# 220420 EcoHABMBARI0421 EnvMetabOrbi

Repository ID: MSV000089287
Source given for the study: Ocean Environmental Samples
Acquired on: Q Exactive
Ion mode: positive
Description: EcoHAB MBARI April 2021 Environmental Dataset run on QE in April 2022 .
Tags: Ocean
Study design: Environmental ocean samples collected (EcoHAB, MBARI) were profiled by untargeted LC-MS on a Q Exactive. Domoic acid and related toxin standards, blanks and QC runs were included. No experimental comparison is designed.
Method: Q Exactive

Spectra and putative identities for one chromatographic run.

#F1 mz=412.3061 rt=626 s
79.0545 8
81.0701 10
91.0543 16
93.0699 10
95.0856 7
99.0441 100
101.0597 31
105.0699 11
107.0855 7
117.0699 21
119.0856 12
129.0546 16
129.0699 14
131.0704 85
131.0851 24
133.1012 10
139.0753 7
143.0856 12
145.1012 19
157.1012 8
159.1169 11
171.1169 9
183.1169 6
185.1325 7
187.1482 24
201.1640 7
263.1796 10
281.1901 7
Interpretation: Ion C23H42NO5+, likely [M+NH4]+ of C23H38O5; structure open.
Assigned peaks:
79.0545 = C6H7+
81.0701 = C6H9+
91.0543 = C7H7+
93.0699 = C7H9+
95.0856 = C7H11+
99.0441 = C5H7O2+
101.0597 = C5H9O2+
105.0699 = C8H9+
107.0855 = C8H11+
117.0699 = C9H9+
119.0856 = C9H11+
129.0546 = C6H9O3+
129.0699 = C10H9+
131.0704 = C6H11O3+
131.0851 = C10H11+
133.1012 = C10H13+
139.0753 = C8H11O2+
143.0856 = C11H11+
145.1012 = C11H13+
157.1012 = C12H13+
159.1169 = C12H15+
171.1169 = C13H15+
183.1169 = C14H15+
185.1325 = C14H17+
187.1482 = C14H19+
201.1640 = C15H21+
281.1901 = C20H25O+

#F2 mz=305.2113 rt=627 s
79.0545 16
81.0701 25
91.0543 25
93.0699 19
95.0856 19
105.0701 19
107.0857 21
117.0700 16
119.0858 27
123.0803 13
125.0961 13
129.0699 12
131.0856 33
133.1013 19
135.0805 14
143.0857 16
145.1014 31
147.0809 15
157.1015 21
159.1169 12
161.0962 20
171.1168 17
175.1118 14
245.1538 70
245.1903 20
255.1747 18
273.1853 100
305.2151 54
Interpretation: Unknown.

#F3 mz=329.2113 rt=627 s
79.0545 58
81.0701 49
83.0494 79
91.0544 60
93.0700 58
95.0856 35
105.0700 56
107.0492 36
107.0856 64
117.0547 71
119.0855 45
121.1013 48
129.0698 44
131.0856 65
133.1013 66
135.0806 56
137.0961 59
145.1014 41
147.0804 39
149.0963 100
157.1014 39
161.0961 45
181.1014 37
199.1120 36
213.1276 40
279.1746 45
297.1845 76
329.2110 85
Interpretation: Ion formula C21H29O3+; adduct and structure open.
Assigned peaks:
79.0545 = C6H7+
81.0701 = C6H9+
83.0494 = C5H7O+
91.0544 = C7H7+
93.0700 = C7H9+
95.0856 = C7H11+
105.0700 = C8H9+
107.0492 = C7H7O+
107.0856 = C8H11+
117.0547 = C5H9O3+
119.0855 = C9H11+
121.1013 = C9H13+
129.0698 = C10H9+
131.0856 = C10H11+
133.1013 = C10H13+
135.0806 = C9H11O+
137.0961 = C9H13O+
145.1014 = C11H13+
147.0804 = C10H11O+
149.0963 = C10H13O+
157.1014 = C12H13+
161.0961 = C11H13O+
181.1014 = C14H13+
199.1120 = C14H15O+
213.1276 = C15H17O+
279.1746 = C20H23O+ (loss of CH6O2)
297.1845 = C20H25O2+ (loss of CH4O)
329.2110 = C21H29O3+ precursor

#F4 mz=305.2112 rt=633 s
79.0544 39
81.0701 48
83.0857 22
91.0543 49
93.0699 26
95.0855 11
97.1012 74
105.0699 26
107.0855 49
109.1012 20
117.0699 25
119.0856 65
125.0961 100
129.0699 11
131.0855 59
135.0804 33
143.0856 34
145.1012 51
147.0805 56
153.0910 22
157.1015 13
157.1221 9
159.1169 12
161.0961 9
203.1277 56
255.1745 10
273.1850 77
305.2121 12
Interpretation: Ion formula C19H29O3+; adduct and structure open.
Assigned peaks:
79.0544 = C6H7+
81.0701 = C6H9+
83.0857 = C6H11+
91.0543 = C7H7+
93.0699 = C7H9+
95.0855 = C7H11+
97.1012 = C7H13+
105.0699 = C8H9+
107.0855 = C8H11+
109.1012 = C8H13+
117.0699 = C9H9+
119.0856 = C9H11+
125.0961 = C8H13O+
129.0699 = C10H9+
131.0855 = C10H11+
135.0804 = C9H11O+
143.0856 = C11H11+
145.1012 = C11H13+
147.0805 = C10H11O+
153.0910 = C9H13O2+
157.1015 = C12H13+
157.1221 = C9H17O2+
159.1169 = C12H15+
161.0961 = C11H13O+
255.1745 = C18H23O+ (loss of CH6O2)
273.1850 = C18H25O2+ (loss of CH4O)
305.2121 = C19H29O3+ precursor

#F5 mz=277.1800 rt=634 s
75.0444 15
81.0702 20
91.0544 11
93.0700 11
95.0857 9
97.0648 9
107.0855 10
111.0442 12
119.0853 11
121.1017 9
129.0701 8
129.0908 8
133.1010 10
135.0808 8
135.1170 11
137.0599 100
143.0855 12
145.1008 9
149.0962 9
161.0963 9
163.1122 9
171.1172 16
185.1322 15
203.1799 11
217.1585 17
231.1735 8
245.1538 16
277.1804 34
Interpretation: Ion formula C17H25O3+; adduct and structure open.
Assigned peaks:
75.0444 = C3H7O2+
81.0702 = C6H9+
91.0544 = C7H7+
93.0700 = C7H9+
95.0857 = C7H11+
97.0648 = C6H9O+
107.0855 = C8H11+
111.0442 = C6H7O2+
119.0853 = C9H11+
121.1017 = C9H13+
129.0701 = C10H9+
129.0908 = C7H13O2+
133.1010 = C10H13+
135.0808 = C9H11O+
135.1170 = C10H15+
137.0599 = C8H9O2+
143.0855 = C11H11+
145.1008 = C11H13+
149.0962 = C10H13O+
161.0963 = C11H13O+
163.1122 = C11H15O+
171.1172 = C13H15+
185.1322 = C14H17+ (loss of C3H8O3)
203.1799 = C15H23+ (loss of C2H2O3)
217.1585 = C15H21O+ (loss of C2H4O2)
245.1538 = C16H21O2+ (loss of CH4O)
277.1804 = C17H25O3+ precursor

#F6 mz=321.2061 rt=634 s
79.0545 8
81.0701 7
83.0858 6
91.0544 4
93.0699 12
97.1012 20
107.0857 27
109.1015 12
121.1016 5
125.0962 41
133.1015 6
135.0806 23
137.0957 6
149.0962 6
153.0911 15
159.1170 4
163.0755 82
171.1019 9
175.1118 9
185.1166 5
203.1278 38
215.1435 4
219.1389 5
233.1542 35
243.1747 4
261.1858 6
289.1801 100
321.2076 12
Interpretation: Ion C19H29O4+, likely [M+H]+ of C19H28O4; structure open.
Assigned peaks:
79.0545 = C6H7+
81.0701 = C6H9+
83.0858 = C6H11+
91.0544 = C7H7+
93.0699 = C7H9+
97.1012 = C7H13+
107.0857 = C8H11+
109.1015 = C8H13+
121.1016 = C9H13+
125.0962 = C8H13O+
133.1015 = C10H13+
135.0806 = C9H11O+
137.0957 = C9H13O+
149.0962 = C10H13O+
153.0911 = C9H13O2+
159.1170 = C12H15+
163.0755 = C10H11O2+
171.1019 = C9H15O3+
175.1118 = C12H15O+
185.1166 = C10H17O3+
203.1278 = C10H19O4+
215.1435 = C15H19O+
219.1389 = C14H19O2+
233.1542 = C15H21O2+ (loss of C4H8O2)
243.1747 = C17H23O+ (loss of C2H6O3)
261.1858 = C17H25O2+ (loss of C2H4O2)
289.1801 = C18H25O3+ (loss of CH4O)
321.2076 = C19H29O4+ precursor

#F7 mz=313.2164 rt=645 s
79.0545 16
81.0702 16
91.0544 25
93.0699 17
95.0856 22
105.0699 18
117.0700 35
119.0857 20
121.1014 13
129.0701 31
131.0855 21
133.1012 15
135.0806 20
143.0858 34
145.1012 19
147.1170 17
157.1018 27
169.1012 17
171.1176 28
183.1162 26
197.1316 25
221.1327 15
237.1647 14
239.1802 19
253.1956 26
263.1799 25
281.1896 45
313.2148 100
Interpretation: Ion formula C21H29O2+; adduct and structure open.
Assigned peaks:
79.0545 = C6H7+
81.0702 = C6H9+
91.0544 = C7H7+
93.0699 = C7H9+
95.0856 = C7H11+
105.0699 = C8H9+
117.0700 = C9H9+
119.0857 = C9H11+
121.1014 = C9H13+
129.0701 = C10H9+
131.0855 = C10H11+
133.1012 = C10H13+
135.0806 = C9H11O+
143.0858 = C11H11+
145.1012 = C11H13+
147.1170 = C11H15+
157.1018 = C12H13+
169.1012 = C13H13+
171.1176 = C13H15+
183.1162 = C14H15+
237.1647 = C18H21+ (loss of C3H8O2)
239.1802 = C18H23+ (loss of C3H6O2)
253.1956 = C19H25+ (loss of C2H4O2)
263.1799 = C20H23+ (loss of CH6O2)
281.1896 = C20H25O+ (loss of CH4O)
313.2148 = C21H29O2+ precursor

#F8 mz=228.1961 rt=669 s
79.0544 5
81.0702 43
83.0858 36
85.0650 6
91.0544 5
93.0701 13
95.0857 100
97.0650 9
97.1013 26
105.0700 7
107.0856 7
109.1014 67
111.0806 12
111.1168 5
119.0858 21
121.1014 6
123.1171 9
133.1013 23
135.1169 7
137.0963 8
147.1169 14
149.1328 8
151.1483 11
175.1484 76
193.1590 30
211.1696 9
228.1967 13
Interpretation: Ion formula C13H26NO2+; adduct and structure open.
Assigned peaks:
79.0544 = C6H7+
81.0702 = C6H9+
83.0858 = C6H11+
85.0650 = C5H9O+
91.0544 = C7H7+
93.0701 = C7H9+
95.0857 = C7H11+
97.0650 = C6H9O+
97.1013 = C7H13+
105.0700 = C8H9+
107.0856 = C8H11+
109.1014 = C8H13+
111.0806 = C7H11O+
111.1168 = C8H15+
119.0858 = C9H11+
121.1014 = C9H13+
123.1171 = C9H15+
133.1013 = C10H13+ (loss of C3H13NO2)
135.1169 = C10H15+ (loss of C3H11NO2)
147.1169 = C11H15+ (loss of C2H11NO2)
149.1328 = C11H17+ (loss of C2H9NO2)
151.1483 = C11H19+ (loss of C2H7NO2)
175.1484 = C13H19+ (loss of 2 H2O + NH3)
193.1590 = C13H21O+ (loss of H2O + NH3)
211.1696 = C13H23O2+ (loss of NH3)
228.1967 = C13H26NO2+ precursor

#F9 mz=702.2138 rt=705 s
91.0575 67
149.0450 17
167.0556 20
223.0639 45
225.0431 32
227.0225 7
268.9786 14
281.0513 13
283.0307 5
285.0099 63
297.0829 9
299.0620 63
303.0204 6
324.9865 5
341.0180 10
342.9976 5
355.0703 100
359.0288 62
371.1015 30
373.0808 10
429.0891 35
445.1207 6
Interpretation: Not annotated.

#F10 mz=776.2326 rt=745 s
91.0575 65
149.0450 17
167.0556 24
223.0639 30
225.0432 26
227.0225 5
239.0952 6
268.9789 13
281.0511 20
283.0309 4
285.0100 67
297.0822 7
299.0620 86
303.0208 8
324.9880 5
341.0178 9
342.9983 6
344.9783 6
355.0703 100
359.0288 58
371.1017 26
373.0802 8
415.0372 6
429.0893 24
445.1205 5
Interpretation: Not annotated.

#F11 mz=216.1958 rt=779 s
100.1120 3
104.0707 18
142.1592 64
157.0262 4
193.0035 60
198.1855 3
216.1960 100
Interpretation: Ion C12H26NO2+, likely [M+H]+ of C12H25NO2; structure open.
Assigned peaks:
100.1120 = C6H14N+
104.0707 = C4H10NO2+
142.1592 = C9H20N+ (loss of C3H6O2)
198.1855 = C12H24NO+ (loss of H2O)
216.1960 = C12H26NO2+ precursor

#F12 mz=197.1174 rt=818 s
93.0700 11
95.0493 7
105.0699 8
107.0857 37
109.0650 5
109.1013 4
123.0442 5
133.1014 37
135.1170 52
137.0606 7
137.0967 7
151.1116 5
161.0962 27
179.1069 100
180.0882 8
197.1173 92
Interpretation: C11H16O3, seen as [M+H]+. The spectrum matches Loliolide, CC1(C)CC(O)CC2(C)OC(=O)C=C12 (MSI level 2). A positional isomer or stereoisomer could give the same spectrum.
Assigned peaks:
93.0700 = C7H9+
95.0493 = C6H7O+
105.0699 = C8H9+ (loss of C3H8O3)
107.0857 = C8H11+ (loss of C3H6O3)
109.0650 = C7H9O+ (loss of C4H8O2)
109.1013 = C8H13+ (loss of C3H4O3)
123.0442 = C7H7O2+ (loss of C4H10O)
133.1014 = C10H13+ (loss of CH2O2 + H2O)
135.1170 = C10H15+ (loss of CH2O3)
137.0606 = C8H9O2+ (loss of C3H8O)
137.0967 = C9H13O+ (loss of C2H4O2)
151.1116 = C10H15O+ (loss of CH2O2)
161.0962 = C11H13O+ (loss of 2 H2O)
179.1069 = C11H15O2+ (loss of H2O)
197.1173 = C11H17O3+ precursor

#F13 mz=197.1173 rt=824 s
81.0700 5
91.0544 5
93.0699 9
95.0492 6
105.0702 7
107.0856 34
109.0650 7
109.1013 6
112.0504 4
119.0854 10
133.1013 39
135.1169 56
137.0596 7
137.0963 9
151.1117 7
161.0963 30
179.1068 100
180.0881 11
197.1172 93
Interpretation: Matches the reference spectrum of Loliolide. Formula C11H16O3, ion [M+H]+, structure CC1(C)CC(O)CC2(C)OC(=O)C=C12.
Assigned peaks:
81.0700 = C6H9+
91.0544 = C7H7+
93.0699 = C7H9+
95.0492 = C6H7O+
105.0702 = C8H9+ (loss of C3H8O3)
107.0856 = C8H11+ (loss of C3H6O3)
109.0650 = C7H9O+ (loss of C4H8O2)
109.1013 = C8H13+ (loss of C3H4O3)
119.0854 = C9H11+ (loss of C2H6O3)
133.1013 = C10H13+ (loss of CH2O2 + H2O)
135.1169 = C10H15+ (loss of CH2O3)
137.0596 = C8H9O2+ (loss of C3H8O)
137.0963 = C9H13O+ (loss of C2H4O2)
151.1117 = C10H15O+ (loss of CH2O2)
161.0963 = C11H13O+ (loss of 2 H2O)
179.1068 = C11H15O2+ (loss of H2O)
197.1172 = C11H17O3+ precursor

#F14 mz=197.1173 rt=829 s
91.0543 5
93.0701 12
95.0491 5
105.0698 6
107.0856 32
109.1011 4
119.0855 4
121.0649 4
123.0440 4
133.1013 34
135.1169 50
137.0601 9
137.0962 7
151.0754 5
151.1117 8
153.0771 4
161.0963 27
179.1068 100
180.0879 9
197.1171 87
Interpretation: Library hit: Loliolide; C11H16O3; [M+H]+; CC1(C)CC(O)CC2(C)OC(=O)C=C12.
Assigned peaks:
91.0543 = C7H7+
93.0701 = C7H9+
95.0491 = C6H7O+
105.0698 = C8H9+ (loss of C3H8O3)
107.0856 = C8H11+ (loss of C3H6O3)
109.1011 = C8H13+ (loss of C3H4O3)
119.0855 = C9H11+ (loss of C2H6O3)
121.0649 = C8H9O+ (loss of C3H8O2)
123.0440 = C7H7O2+ (loss of C4H10O)
133.1013 = C10H13+ (loss of CH2O2 + H2O)
135.1169 = C10H15+ (loss of CH2O3)
137.0601 = C8H9O2+ (loss of C3H8O)
137.0962 = C9H13O+ (loss of C2H4O2)
151.0754 = C9H11O2+ (loss of C2H6O)
151.1117 = C10H15O+ (loss of CH2O2)
161.0963 = C11H13O+ (loss of 2 H2O)
179.1068 = C11H15O2+ (loss of H2O)
197.1171 = C11H17O3+ precursor

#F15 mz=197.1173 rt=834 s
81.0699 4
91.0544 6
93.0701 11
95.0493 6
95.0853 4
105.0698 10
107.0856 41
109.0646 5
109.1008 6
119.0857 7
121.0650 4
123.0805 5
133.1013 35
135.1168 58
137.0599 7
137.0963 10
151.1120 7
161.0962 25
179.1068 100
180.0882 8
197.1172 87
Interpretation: Level 2: Loliolide | C11H16O3 | [M+H]+ | CC12CC(O)CC(C)(C)C1=CC(=O)O2.
Assigned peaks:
81.0699 = C6H9+
91.0544 = C7H7+
93.0701 = C7H9+
95.0493 = C6H7O+
95.0853 = C7H11+
105.0698 = C8H9+ (loss of C3H8O3)
107.0856 = C8H11+ (loss of C3H6O3)
109.0646 = C7H9O+ (loss of C4H8O2)
109.1008 = C8H13+ (loss of C3H4O3)
119.0857 = C9H11+ (loss of C2H6O3)
121.0650 = C8H9O+ (loss of C3H8O2)
123.0805 = C8H11O+ (loss of C3H6O2)
133.1013 = C10H13+ (loss of CH2O2 + H2O)
135.1168 = C10H15+ (loss of CH2O3)
137.0599 = C8H9O2+ (loss of C3H8O)
137.0963 = C9H13O+ (loss of C2H4O2)
151.1120 = C10H15O+ (loss of CH2O2)
161.0962 = C11H13O+ (loss of 2 H2O)
179.1068 = C11H15O2+ (loss of H2O)
197.1172 = C11H17O3+ precursor

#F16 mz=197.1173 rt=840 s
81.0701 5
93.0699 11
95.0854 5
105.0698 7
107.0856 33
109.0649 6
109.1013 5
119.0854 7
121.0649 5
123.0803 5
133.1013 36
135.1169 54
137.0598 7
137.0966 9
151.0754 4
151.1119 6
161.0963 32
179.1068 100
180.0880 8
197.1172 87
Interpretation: [M+H]+ of Loliolide (C11H16O3); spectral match. CC1(C)CC(O)CC2(C)OC(=O)C=C12.
Assigned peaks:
81.0701 = C6H9+
93.0699 = C7H9+
95.0854 = C7H11+
105.0698 = C8H9+ (loss of C3H8O3)
107.0856 = C8H11+ (loss of C3H6O3)
109.0649 = C7H9O+ (loss of C4H8O2)
109.1013 = C8H13+ (loss of C3H4O3)
119.0854 = C9H11+ (loss of C2H6O3)
121.0649 = C8H9O+ (loss of C3H8O2)
123.0803 = C8H11O+ (loss of C3H6O2)
133.1013 = C10H13+ (loss of CH2O2 + H2O)
135.1169 = C10H15+ (loss of CH2O3)
137.0598 = C8H9O2+ (loss of C3H8O)
137.0966 = C9H13O+ (loss of C2H4O2)
151.0754 = C9H11O2+ (loss of C2H6O)
151.1119 = C10H15O+ (loss of CH2O2)
161.0963 = C11H13O+ (loss of 2 H2O)
179.1068 = C11H15O2+ (loss of H2O)
197.1172 = C11H17O3+ precursor

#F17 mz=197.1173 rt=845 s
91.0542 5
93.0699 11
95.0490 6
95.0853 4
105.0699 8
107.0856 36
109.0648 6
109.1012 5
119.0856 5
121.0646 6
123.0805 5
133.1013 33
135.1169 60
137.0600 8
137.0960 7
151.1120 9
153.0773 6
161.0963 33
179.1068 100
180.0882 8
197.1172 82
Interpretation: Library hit: Loliolide; C11H16O3; [M+H]+; CC1(C)CC(O)CC2(C)OC(=O)C=C12.
Assigned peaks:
91.0542 = C7H7+
93.0699 = C7H9+
95.0490 = C6H7O+
95.0853 = C7H11+
105.0699 = C8H9+ (loss of C3H8O3)
107.0856 = C8H11+ (loss of C3H6O3)
109.0648 = C7H9O+ (loss of C4H8O2)
109.1012 = C8H13+ (loss of C3H4O3)
119.0856 = C9H11+ (loss of C2H6O3)
121.0646 = C8H9O+ (loss of C3H8O2)
123.0805 = C8H11O+ (loss of C3H6O2)
133.1013 = C10H13+ (loss of CH2O2 + H2O)
135.1169 = C10H15+ (loss of CH2O3)
137.0600 = C8H9O2+ (loss of C3H8O)
137.0960 = C9H13O+ (loss of C2H4O2)
151.1120 = C10H15O+ (loss of CH2O2)
161.0963 = C11H13O+ (loss of 2 H2O)
179.1068 = C11H15O2+ (loss of H2O)
197.1172 = C11H17O3+ precursor

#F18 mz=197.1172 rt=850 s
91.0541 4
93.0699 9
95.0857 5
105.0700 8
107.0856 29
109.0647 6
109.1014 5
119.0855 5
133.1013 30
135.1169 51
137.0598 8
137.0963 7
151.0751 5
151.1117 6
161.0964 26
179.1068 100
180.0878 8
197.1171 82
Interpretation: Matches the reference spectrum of Loliolide. Formula C11H16O3, ion [M+H]+, structure CC1(C)CC(O)CC2(C)OC(=O)C=C12.
Assigned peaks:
91.0541 = C7H7+
93.0699 = C7H9+
95.0857 = C7H11+
105.0700 = C8H9+ (loss of C3H8O3)
107.0856 = C8H11+ (loss of C3H6O3)
109.0647 = C7H9O+ (loss of C4H8O2)
109.1014 = C8H13+ (loss of C3H4O3)
119.0855 = C9H11+ (loss of C2H6O3)
133.1013 = C10H13+ (loss of CH2O2 + H2O)
135.1169 = C10H15+ (loss of CH2O3)
137.0598 = C8H9O2+ (loss of C3H8O)
137.0963 = C9H13O+ (loss of C2H4O2)
151.0751 = C9H11O2+ (loss of C2H6O)
151.1117 = C10H15O+ (loss of CH2O2)
161.0964 = C11H13O+ (loss of 2 H2O)
179.1068 = C11H15O2+ (loss of H2O)
197.1171 = C11H17O3+ precursor

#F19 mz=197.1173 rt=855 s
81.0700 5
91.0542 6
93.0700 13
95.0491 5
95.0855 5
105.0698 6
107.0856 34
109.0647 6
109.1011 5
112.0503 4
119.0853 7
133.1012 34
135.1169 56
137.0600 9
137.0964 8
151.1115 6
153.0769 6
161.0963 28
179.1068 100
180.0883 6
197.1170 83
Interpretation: Putatively Loliolide (C11H16O3, [M+H]+): CC1(C)CC(O)CC2(C)OC(=O)C=C12.
Assigned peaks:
81.0700 = C6H9+
91.0542 = C7H7+
93.0700 = C7H9+
95.0491 = C6H7O+
95.0855 = C7H11+
105.0698 = C8H9+ (loss of C3H8O3)
107.0856 = C8H11+ (loss of C3H6O3)
109.0647 = C7H9O+ (loss of C4H8O2)
109.1011 = C8H13+ (loss of C3H4O3)
119.0853 = C9H11+ (loss of C2H6O3)
133.1012 = C10H13+ (loss of CH2O2 + H2O)
135.1169 = C10H15+ (loss of CH2O3)
137.0600 = C8H9O2+ (loss of C3H8O)
137.0964 = C9H13O+ (loss of C2H4O2)
151.1115 = C10H15O+ (loss of CH2O2)
161.0963 = C11H13O+ (loss of 2 H2O)
179.1068 = C11H15O2+ (loss of H2O)
197.1170 = C11H17O3+ precursor

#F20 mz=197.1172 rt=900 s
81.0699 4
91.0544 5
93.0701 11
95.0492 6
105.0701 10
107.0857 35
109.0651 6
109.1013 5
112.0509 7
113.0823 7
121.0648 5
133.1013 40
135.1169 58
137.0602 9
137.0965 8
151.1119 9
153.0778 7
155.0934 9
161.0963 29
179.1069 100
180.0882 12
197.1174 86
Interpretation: C11H16O3, seen as [M+H]+. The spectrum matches Loliolide, CC1(C)CC(O)CC2(C)OC(=O)C=C12 (MSI level 2).
Assigned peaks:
81.0699 = C6H9+
91.0544 = C7H7+
93.0701 = C7H9+
95.0492 = C6H7O+
105.0701 = C8H9+ (loss of C3H8O3)
107.0857 = C8H11+ (loss of C3H6O3)
109.0651 = C7H9O+ (loss of C4H8O2)
109.1013 = C8H13+ (loss of C3H4O3)
121.0648 = C8H9O+ (loss of C3H8O2)
133.1013 = C10H13+ (loss of CH2O2 + H2O)
135.1169 = C10H15+ (loss of CH2O3)
137.0602 = C8H9O2+ (loss of C3H8O)
137.0965 = C9H13O+ (loss of C2H4O2)
151.1119 = C10H15O+ (loss of CH2O2)
161.0963 = C11H13O+ (loss of 2 H2O)
179.1069 = C11H15O2+ (loss of H2O)
197.1174 = C11H17O3+ precursor
